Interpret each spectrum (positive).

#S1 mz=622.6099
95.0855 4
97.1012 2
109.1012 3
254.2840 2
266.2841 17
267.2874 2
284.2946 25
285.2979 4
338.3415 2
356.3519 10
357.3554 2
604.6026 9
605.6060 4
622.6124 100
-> Main product ions: 604.6026 C40H78NO2+, 356.3519 C22H46NO2+, 284.2946 C18H38NO+, 266.2841 C18H36N+, 109.1012 C8H13+, 95.0855 C7H11+. Likely formula C40H79NO3 ([M+H]+, ion C40H80NO3+). Class: Sphingolipids. Estimated probability 0.94. Retention time: 61.2 min.

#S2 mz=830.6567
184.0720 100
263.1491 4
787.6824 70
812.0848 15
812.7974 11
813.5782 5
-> [M+H]+ of PC 39:1, C47H92NO8P (rule-based lipid annotation). Sum composition; the individual chains are not resolved. Retention time: 61.4 min.

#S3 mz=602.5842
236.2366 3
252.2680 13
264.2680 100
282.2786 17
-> Main product ions: 282.2786 C18H36NO+, 264.2680 C18H34N+. Cer 18:1;O2/22:1, C40H77NO3, [M+H-H2O]+; ceramide by its class-specific fragments. Retention time: 61.5 min.

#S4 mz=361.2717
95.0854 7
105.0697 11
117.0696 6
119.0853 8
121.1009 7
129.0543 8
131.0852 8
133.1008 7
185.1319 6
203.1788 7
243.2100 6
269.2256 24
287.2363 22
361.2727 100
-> Fragment formulas: 287.2363 C20H31O+, 269.2256 C20H29+, 131.0852 C10H11+, 129.0543 C6H9O3+, 119.0853 C9H11+, 105.0697 C8H9+. The ion is C23H37O3+. Estimated probability 1.00. Retention time: 61.5 min.

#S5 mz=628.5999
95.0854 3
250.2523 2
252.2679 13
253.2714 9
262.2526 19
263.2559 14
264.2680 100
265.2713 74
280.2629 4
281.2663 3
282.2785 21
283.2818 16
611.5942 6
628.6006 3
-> Fragment formulas: 282.2785 C18H36NO+, 264.2680 C18H34N+, 262.2526 C18H32N+, 252.2679 C17H34N+. Head-group and chain ions give ceramide: Cer 18:1;O2/24:2, C42H79NO3, [M+H-H2O]+. Retention time: 61.8 min.

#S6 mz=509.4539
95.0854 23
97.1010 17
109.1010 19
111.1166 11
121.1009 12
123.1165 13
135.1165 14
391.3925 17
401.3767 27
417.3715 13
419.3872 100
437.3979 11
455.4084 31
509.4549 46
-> Main product ions: 455.4084 C28H55O4+, 419.3872 C28H51O2+, 391.3925 C27H51O+, 109.1010 C8H13+, 97.1010 C7H13+, 95.0854 C7H11+. The ion is C32H61O4+. Estimated probability 0.92. Retention time: 62.0 min.

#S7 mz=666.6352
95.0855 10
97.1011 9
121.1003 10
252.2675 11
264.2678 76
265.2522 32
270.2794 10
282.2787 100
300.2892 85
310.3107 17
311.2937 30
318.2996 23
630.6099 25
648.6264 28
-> Neutral losses: H2O (water) to 648.6264. Marker ions: 264.2678 d18:1 sphingoid base. [M+H]+ of C42H83NO4. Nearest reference: Cer 42:1;O3; the fit is partial. Class: ceramide. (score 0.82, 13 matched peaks). Retention time: 62.7 min.

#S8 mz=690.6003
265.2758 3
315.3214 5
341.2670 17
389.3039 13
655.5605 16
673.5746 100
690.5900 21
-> Assigned ions: 673.5746 C43H77O5+, 389.3039 C25H41O3+, 341.2670 C20H37O4+. Likely formula C43H76O5 ([M+NH4]+, ion C43H80NO5+). Class: Glycerolipids. Estimated probability 0.90. Retention time: 63.0 min.

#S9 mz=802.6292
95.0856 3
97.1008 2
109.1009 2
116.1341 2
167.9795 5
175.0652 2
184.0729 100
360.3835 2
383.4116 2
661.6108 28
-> The ion is C45H89NO8P+. Class: Glycerophospholipids. Estimated probability 0.99. Retention time: 63.0 min.

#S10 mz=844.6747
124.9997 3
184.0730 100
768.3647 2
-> Likely formula C48H94NO8P ([M+H]+, ion C48H95NO8P+). Class: Glycerophospholipids. Estimated probability 0.94. Retention time: 63.2 min.

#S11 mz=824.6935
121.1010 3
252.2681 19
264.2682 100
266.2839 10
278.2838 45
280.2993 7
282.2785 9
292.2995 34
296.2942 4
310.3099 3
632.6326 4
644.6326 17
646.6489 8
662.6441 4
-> Main product ions: 292.2995 C20H38N+, 278.2838 C19H36N+, 264.2682 C18H34N+. Level 3: HexCer 43:2;O2 | C49H93NO8 | [M+H]+. Retention time: 63.6 min.

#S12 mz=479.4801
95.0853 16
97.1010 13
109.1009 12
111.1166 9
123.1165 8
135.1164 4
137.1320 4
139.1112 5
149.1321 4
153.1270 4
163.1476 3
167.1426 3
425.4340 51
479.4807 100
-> Fragments: 425.4340 C28H57O2+, 95.0853 C7H11+. Best ion formula, uncertain: C32H63O2+. Estimated probability 0.58. Retention time: 63.6 min.

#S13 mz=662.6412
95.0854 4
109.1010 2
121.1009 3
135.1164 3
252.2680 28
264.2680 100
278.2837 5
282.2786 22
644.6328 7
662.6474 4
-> Fragment formulas: 282.2786 C18H36NO+, 264.2680 C18H34N+, 252.2680 C17H34N+. Level 3: Cer 18:1;O2/25:1 | C43H83NO3 | [M+H]+. Double-bond positions are not determined. Retention time: 63.7 min.

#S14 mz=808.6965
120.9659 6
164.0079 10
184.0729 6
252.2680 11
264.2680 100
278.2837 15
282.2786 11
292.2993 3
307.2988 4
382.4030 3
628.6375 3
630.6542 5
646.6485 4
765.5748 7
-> Fragments: 278.2837 C19H36N+, 264.2680 C18H34N+. Likely formula C49H95NO8 ([M+H-H2O]+, ion C49H94NO7+). Estimated probability 0.97. Retention time: 64.2 min.

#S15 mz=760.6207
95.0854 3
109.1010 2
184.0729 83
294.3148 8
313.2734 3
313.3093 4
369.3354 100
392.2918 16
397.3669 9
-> Main product ions: 369.3354 C23H45O3+, 184.0729 C5H15NO4P+. ether phosphatidylcholine; PC O-35:1; C43H86NO7P; [M+H]+. Retention time: 64.4 min.

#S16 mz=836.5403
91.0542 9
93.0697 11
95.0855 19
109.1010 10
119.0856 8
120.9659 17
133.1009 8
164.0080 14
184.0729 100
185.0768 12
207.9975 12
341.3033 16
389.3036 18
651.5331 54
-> Peaks explained: 389.3036 C25H41O3+, 341.3033 C21H41O3+, 184.0729 C5H15NO4P+, 109.1010 C8H13+, 95.0855 C7H11+, 93.0697 C7H9+. Lipid PS 40:6 (C46H78NO10P, [M+H]+); chains and positions are not fixed. Estimated probability 0.96. Retention time: 64.4 min.

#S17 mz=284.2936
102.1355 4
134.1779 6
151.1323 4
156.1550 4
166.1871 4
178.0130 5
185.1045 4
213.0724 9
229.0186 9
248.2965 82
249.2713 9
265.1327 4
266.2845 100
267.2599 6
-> The ion is C18H38NO+. Estimated probability 0.99. Retention time: 65.0 min.

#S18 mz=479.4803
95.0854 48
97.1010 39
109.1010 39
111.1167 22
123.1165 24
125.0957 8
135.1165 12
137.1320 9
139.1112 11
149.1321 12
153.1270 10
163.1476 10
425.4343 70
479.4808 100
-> Main product ions: 425.4343 C28H57O2+, 109.1010 C8H13+, 97.1010 C7H13+, 95.0854 C7H11+. Best ion formula, uncertain: C32H63O2+. Estimated probability 0.58. Retention time: 67.2 min.

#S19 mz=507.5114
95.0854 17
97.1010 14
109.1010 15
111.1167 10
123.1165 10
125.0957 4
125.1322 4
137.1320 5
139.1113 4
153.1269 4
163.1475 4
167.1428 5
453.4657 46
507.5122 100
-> Fragments: 453.4657 C30H61O2+, 95.0854 C7H11+. Best ion formula, uncertain: C34H67O2+. Estimated probability 0.52. Retention time: 67.3 min.

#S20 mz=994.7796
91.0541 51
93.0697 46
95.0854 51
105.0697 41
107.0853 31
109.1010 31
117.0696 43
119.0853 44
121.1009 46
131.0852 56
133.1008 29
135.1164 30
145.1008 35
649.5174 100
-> Peaks explained: 649.5174 C43H69O4+, 131.0852 C10H11+, 121.1009 C9H13+, 95.0854 C7H11+, 93.0697 C7H9+, 91.0541 C7H7+. Lipid: TG 62:13 (C65H100O6, [M+NH4]+). Retention time: 69.1 min.

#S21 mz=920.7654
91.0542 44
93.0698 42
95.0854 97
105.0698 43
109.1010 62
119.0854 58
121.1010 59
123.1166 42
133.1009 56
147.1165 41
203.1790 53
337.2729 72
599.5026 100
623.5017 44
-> Assigned ions: 599.5026 C39H67O4+, 95.0854 C7H11+. Lipid: TG 56:8 (C59H98O6, [M+NH4]+). Retention time: 69.2 min.

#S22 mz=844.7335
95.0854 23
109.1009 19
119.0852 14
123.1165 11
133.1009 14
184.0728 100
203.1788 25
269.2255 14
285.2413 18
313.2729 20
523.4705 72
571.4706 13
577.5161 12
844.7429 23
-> Fragment formulas: 523.4705 C33H63O4+, 313.2729 C19H37O3+, 285.2413 C17H33O3+, 203.1788 C15H23+, 109.1009 C8H13+, 95.0854 C7H11+. Level 3: TG 50:4 | C53H94O6 | [M+NH4]+. Only the total of carbons and double bonds is known. Retention time: 69.7 min.

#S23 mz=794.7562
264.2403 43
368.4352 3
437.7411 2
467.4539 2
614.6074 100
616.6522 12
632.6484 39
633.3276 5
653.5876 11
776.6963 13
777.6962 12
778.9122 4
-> The ion is C50H100NO5+. Estimated probability 0.91. Retention time: 70.1 min.

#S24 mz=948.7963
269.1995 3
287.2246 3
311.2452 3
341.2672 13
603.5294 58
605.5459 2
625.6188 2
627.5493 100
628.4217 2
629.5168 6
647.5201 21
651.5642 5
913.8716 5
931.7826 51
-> Main product ions: 647.5201 C40H71O6+, 627.5493 C45H71O+, 341.2672 C20H37O4+. Best ion formula, uncertain: C61H106NO6+. Retention time: 70.6 min.

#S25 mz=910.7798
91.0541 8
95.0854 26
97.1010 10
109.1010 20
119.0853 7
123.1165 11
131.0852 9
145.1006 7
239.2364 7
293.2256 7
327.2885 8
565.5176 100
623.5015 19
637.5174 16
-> Fragments: 565.5176 C36H69O4+, 95.0854 C7H11+. [M+NH4]+ of TG 55:6, C58H100O6 (rule-based lipid annotation). Sum composition; the individual chains are not resolved. Retention time: 70.7 min.

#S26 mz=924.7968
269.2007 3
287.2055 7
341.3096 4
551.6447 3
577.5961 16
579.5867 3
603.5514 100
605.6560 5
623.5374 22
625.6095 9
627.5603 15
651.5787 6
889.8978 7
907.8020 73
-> Fragments: 625.6095 C40H81O4+, 623.5374 C42H71O3+, 605.6560 C42H85O+, 603.5514 C43H71O+. Best ion formula, uncertain: C59H106NO6+. Retention time: 70.8 min.

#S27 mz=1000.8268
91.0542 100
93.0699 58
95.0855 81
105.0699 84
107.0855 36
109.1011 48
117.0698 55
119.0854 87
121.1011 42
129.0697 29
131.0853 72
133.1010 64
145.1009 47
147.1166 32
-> Fragment formulas: 133.1010 C10H13+, 131.0853 C10H11+, 119.0854 C9H11+, 105.0699 C8H9+, 95.0855 C7H11+, 91.0542 C7H7+. Likely formula C65H106O6 ([M+NH4]+, ion C65H110NO6+). Class: Glycerolipids. Estimated probability 0.95. Retention time: 70.8 min.

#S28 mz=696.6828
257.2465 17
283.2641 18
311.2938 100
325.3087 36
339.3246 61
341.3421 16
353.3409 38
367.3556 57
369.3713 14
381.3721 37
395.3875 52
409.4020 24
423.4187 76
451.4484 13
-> Fragments: 423.4187 C28H55O2+, 311.2938 C20H39O2+. Likely formula C44H86O4 ([M+NH4]+, ion C44H90NO4+). Estimated probability 0.93. Retention time: 71.1 min.

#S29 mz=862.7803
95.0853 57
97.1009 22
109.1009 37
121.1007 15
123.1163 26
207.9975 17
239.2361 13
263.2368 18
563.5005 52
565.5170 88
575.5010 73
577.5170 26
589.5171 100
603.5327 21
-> Fragments: 589.5171 C38H69O4+, 575.5010 C37H67O4+, 565.5170 C36H69O4+, 563.5005 C36H67O4+, 109.1009 C8H13+, 95.0853 C7H11+. triacylglycerol; TG 51:2; C54H100O6; [M+NH4]+. Retention time: 71.2 min.

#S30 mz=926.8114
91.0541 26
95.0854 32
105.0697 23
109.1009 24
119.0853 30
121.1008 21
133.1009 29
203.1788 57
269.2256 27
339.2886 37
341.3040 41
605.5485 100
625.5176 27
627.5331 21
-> Assigned ions: 605.5485 C39H73O4+, 341.3040 C21H41O3+, 339.2886 C21H39O3+, 203.1788 C15H23+. triacylglycerol; TG 56:5; C59H104O6; [M+NH4]+. Sum composition; the individual chains are not resolved. Retention time: 71.5 min.

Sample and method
Species: Mus musculus
Acquired on: LTQ Orbitrap Velos
Sample: treatment: wild-type West Nile virus; method: LC-MS/MS lipidomics, positive mode, C18 150 mm; extract: MPLEx chloroform/methanol, lipid phase; strain: C57BL/6J; material: brain cortex; time: 6 days
Study: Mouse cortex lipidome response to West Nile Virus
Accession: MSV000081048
